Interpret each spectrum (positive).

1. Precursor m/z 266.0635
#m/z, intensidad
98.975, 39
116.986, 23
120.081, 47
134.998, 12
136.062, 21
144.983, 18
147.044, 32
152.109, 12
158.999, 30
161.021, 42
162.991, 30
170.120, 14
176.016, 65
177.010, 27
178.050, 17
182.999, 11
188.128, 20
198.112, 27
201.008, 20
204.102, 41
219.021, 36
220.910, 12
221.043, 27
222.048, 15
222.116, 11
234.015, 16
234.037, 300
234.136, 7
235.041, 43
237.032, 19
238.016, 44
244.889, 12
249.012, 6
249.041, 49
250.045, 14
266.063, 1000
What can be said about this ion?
The ion is C10H13NNaO6+. Another ion of the same compound would help confirm this. (p = 0.98). Elutes at 0.5 min.
Peak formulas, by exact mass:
- 266.063 = C10H13NNaO6+ (precursor)
- 234.037 = C9H9NNaO5+
- 221.043 = C9H10NaO5+
- 178.050 = C9H8NO3+
- 176.016 = C3H7NNaO6+
- 161.021 = C7H6NaO3+
- 147.044 = C9H7O2+
- 120.081 = C8H10N+

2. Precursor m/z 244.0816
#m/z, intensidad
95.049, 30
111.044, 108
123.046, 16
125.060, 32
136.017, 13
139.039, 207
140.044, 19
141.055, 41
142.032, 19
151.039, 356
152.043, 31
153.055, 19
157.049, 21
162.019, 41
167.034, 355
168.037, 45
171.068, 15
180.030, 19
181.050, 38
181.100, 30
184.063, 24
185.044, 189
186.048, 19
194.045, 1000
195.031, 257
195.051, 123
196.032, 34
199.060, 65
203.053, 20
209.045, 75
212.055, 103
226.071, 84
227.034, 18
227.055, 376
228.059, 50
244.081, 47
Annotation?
The ion is C10H14NO6+. (p = 1.00). Elutes at 0.5 min.
Peak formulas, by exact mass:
- 244.081 = C10H14NO6+ (precursor)
- 227.055 = C10H11O6+
- 226.071 = C10H12NO5+
- 212.055 = C9H10NO5+
- 209.045 = C10H9O5+
- 199.060 = C9H11O5+
- 194.045 = C9H8NO4+
- 185.044 = C8H9O5+
- 167.034 = C8H7O4+
- 151.039 = C8H7O3+
- 141.055 = C7H9O3+
- 139.039 = C7H7O3+
- 111.044 = C6H7O2+

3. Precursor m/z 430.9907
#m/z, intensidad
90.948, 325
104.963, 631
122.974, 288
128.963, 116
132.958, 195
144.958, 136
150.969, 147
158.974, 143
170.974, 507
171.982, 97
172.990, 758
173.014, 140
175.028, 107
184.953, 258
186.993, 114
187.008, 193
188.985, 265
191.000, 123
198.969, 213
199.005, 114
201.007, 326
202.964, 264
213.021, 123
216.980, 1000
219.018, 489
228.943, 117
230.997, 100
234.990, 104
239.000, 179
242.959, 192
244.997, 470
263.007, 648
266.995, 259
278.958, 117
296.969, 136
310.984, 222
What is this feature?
No annotation. Elutes at 0.7 min.

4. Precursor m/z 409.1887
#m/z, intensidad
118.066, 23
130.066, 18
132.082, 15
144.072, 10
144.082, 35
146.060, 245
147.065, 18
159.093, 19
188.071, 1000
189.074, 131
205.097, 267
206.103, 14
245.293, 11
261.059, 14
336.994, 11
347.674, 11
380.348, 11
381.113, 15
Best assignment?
The ion is C22H25N4O4+. (p = 0.99). Elutes at 1.0 min.
Chance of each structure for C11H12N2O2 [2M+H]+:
- Tryptophan, NC(Cc1c[nH]c2ccccc12)C(=O)O (0.30)
- not listed (0.70)
Peak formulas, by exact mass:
- 205.097 = C11H13N2O2+
- 188.071 = C11H10NO2+
- 146.060 = C9H8NO+

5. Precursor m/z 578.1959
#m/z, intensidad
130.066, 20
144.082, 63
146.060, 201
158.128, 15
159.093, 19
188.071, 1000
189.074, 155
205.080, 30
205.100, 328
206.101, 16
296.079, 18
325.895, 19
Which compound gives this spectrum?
No annotation. Elutes at 1.1 min.

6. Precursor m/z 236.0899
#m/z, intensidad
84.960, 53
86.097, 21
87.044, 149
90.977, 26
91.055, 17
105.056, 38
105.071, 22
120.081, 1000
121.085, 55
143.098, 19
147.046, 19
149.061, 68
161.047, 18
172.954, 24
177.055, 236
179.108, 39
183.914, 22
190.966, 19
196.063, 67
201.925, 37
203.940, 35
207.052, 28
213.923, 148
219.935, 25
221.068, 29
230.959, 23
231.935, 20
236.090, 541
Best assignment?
The ion is C10H15NNaO4+. Another ion of the same compound would help confirm this. (p = 0.93). Elutes at 1.5 min.
Peak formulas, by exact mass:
- 236.090 = C10H15NNaO4+ (precursor)
- 177.055 = C10H9O3+
- 120.081 = C8H10N+
- 87.044 = C4H7O2+

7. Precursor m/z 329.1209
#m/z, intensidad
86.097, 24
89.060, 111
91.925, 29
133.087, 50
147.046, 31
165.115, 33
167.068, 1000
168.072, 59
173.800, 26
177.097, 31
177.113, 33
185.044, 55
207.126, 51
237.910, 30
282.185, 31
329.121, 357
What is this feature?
Likely formula C13H22O8 ([M+Na]+, ion C13H22NaO8+). (p = 0.94). Elutes at 1.5 min.
Peak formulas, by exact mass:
- 329.121 = C13H22NaO8+ (precursor)
- 185.044 = C8H9O5+
- 167.068 = C7H12NaO3+
- 89.060 = C4H9O2+

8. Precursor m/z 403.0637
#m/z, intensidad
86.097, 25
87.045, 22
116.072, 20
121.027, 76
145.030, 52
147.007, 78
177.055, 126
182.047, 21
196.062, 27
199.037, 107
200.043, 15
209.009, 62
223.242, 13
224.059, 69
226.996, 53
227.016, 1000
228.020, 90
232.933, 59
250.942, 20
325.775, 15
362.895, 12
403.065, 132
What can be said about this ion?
Likely formula C17H16O10 ([M+Na]+, ion C17H16NaO10+). (p = 0.97). Elutes at 1.8 min.
Peak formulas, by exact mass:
- 403.065 = C17H16NaO10+ (precursor)
- 227.016 = C7H8NaO7+
- 209.009 = C9H5O6+
- 199.037 = C10H8NaO3+
- 177.055 = C10H9O3+

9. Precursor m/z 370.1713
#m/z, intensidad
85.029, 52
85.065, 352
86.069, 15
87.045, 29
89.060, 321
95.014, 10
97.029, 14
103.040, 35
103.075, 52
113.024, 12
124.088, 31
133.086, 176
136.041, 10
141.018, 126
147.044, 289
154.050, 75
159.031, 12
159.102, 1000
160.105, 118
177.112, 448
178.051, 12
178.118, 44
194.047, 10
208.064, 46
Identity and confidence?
Likely formula C14H24O10 ([M+NH4]+, ion C14H28NO10+). (p = 0.94). Elutes at 1.9 min.
Peak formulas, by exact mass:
- 177.112 = C8H17O4+
- 159.102 = C8H15O3+
- 154.050 = C7H8NO3+
- 147.044 = C9H7O2+
- 141.018 = C6H5O4+
- 133.086 = C6H13O3+
- 103.075 = C5H11O2+
- 89.060 = C4H9O2+
- 85.065 = C5H9O+
- 85.029 = C4H5O2+

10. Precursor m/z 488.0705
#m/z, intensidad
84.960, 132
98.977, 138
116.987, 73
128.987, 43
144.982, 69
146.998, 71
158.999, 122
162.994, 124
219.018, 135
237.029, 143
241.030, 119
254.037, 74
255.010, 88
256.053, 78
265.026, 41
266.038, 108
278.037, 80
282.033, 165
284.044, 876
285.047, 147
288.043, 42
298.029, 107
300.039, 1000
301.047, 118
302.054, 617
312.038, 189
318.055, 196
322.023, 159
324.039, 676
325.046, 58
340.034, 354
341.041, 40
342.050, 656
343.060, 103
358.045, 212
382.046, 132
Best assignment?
No annotation. Elutes at 2.1 min.

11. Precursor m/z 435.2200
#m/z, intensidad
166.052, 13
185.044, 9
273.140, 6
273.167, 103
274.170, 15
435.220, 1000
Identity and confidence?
Likely formula C18H36O10 ([M+Na]+, ion C18H36NaO10+). (p = 0.98). Elutes at 2.1 min.
Peak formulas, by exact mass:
- 435.220 = C18H36NaO10+ (precursor)
- 273.167 = C12H26NaO5+
- 185.044 = C8H9O5+

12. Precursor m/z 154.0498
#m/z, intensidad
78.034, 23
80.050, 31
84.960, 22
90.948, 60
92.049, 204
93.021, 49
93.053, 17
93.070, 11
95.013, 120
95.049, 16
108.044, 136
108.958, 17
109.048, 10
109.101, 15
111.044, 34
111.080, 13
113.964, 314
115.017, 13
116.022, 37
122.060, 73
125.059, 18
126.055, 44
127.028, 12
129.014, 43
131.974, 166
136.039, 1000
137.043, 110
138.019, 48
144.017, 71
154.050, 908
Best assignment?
Likely formula C7H7NO3 ([M+H]+, ion C7H8NO3+). (p = 0.96). Elutes at 2.1 min.
Peak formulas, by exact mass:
- 154.050 = C7H8NO3+ (precursor)
- 138.019 = C6H4NO3+
- 136.039 = C7H6NO2+
- 126.055 = C6H8NO2+
- 108.044 = C6H6NO+
- 95.013 = C5H3O2+
- 92.049 = C6H6N+

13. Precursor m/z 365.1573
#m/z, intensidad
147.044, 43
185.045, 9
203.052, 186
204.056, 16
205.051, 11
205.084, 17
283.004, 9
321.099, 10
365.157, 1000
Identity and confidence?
Likely formula C17H26O7 ([M+Na]+, ion C17H26NaO7+). (p = 0.96). Elutes at 2.2 min.
Chance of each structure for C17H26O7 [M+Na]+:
- CC(C)(CCc1ccc(O)cc1)OC1OC(CO)C(O)C(O)C1O (0.27)
- Jasmolone glucoside, CCC=CCC1=C(C)C(OC2OC(CO)C(O)C(O)C2O)CC1=O (0.04)
- not listed (0.69)
Peak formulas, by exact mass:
- 365.157 = C17H26NaO7+ (precursor)
- 205.084 = C10H14NaO3+
- 203.052 = C6H12NaO6+
- 185.045 = C8H9O5+
- 147.044 = C9H7O2+

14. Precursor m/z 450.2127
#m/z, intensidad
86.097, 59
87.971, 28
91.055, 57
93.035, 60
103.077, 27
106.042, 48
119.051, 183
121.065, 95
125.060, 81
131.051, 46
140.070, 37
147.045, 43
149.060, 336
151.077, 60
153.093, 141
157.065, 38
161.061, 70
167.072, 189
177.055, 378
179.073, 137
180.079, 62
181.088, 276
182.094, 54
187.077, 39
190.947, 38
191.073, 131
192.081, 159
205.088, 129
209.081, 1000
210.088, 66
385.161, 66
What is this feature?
The ion is C23H32NO8+. (p = 0.95). Elutes at 2.3 min.
Peak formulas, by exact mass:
- 209.081 = C11H13O4+
- 205.088 = C15H11N+•
- 192.081 = C14H10N+
- 191.073 = C14H9N+•
- 181.088 = C13H11N+•
- 179.073 = C13H9N+•
- 177.055 = C10H9O3+
- 167.072 = C12H9N+•
- 149.060 = C9H9O2+
- 125.060 = C7H9O2+
- 121.065 = C8H9O+
- 91.055 = C7H7+

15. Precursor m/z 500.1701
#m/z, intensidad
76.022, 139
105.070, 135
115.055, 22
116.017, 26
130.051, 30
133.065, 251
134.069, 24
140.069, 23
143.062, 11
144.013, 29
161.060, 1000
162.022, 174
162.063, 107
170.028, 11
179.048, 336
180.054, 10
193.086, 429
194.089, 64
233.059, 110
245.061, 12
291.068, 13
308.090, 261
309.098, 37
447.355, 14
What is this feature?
Likely formula C21H29N3O9S ([M+H]+, ion C21H30N3O9S+). (p = 1.00). Elutes at 2.3 min.
Chance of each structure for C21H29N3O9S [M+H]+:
- S-sinapylglutathione, COc1cc(C=CCSCC(NC(=O)CCC(N)C(=O)O)C(=O)NCC(=O)O)cc(OC)c1O (0.43)
- sinapyl-glutathione, COc1cc(C=CCNC(CCC(=O)NC(CS)C(=O)NCC(=O)O)C(=O)O)cc(OC)c1O (0.06)
- not listed (0.51)
Peak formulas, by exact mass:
- 193.086 = C11H13O3+
- 162.022 = C5H8NO3S+
- 161.060 = C10H9O2+
- 133.065 = C9H9O+
- 105.070 = C8H9+
- 76.022 = C2H6NS+

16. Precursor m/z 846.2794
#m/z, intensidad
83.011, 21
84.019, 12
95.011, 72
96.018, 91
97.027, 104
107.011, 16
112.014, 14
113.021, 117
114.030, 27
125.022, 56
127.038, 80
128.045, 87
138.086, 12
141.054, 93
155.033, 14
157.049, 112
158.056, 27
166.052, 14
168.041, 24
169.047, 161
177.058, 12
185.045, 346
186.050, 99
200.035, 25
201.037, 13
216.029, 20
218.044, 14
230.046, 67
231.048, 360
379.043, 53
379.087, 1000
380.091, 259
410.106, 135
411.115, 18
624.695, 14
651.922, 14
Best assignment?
Unassigned. Elutes at 2.4 min.

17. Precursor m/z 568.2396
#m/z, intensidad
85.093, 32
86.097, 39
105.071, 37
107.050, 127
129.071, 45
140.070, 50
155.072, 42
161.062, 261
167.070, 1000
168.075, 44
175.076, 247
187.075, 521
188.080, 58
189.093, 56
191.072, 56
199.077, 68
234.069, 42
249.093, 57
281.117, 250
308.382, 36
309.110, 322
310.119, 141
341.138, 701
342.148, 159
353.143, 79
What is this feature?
Likely formula C27H34O12 ([M+NH4]+, ion C27H38NO12+). (p = 0.99). Elutes at 2.6 min.
Chance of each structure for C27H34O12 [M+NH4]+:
- COc1cc(C2Oc3c(OC)cc(C=CCOC4OC(CO)C(O)C(O)C4O)cc3C2CO)cc(OC)c1O (in silico) (0.13)
- Scorzonoside, COc1cc(C2Oc3c(OC)cc(C=CCO)cc3C2CO)cc(OC)c1OC1OC(CO)C(O)C(O)C1O (0.07)
- not listed (0.80)
Peak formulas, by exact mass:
- 353.143 = C14H25O10+
- 342.148 = C20H22O5+•
- 341.138 = C20H21O5+
- 310.119 = C19H18O4+•
- 281.117 = C18H17O3+
- 187.075 = C12H11O2+
- 175.076 = C11H11O2+
- 167.070 = C9H11O3+

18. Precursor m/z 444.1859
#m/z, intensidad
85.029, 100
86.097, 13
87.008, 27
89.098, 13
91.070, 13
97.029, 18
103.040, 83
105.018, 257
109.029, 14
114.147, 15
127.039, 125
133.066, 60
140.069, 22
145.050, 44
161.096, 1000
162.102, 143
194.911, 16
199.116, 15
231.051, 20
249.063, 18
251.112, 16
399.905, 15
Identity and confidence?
Likely formula C20H26O10 ([M+NH4]+, ion C20H30NO10+). (p = 0.95). Elutes at 2.7 min.
Peak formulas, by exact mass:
- 161.096 = C11H13O+
- 145.050 = C6H9O4+
- 127.039 = C6H7O3+
- 105.018 = C3H5O4+
- 103.040 = C4H7O3+
- 85.029 = C4H5O2+

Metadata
Source: Zea mays with Bacillus subtilis
MS platform: Q-Exactive
Preparation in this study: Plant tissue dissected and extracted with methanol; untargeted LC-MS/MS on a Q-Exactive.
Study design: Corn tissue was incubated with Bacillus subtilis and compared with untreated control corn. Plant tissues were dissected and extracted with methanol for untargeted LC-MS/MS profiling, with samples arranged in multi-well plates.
Material: corn plant tissue
Treatment: Bacillus subtilis inoculation
Extract: methanol
Study: Corn-Bacillus Interaction V
Tags: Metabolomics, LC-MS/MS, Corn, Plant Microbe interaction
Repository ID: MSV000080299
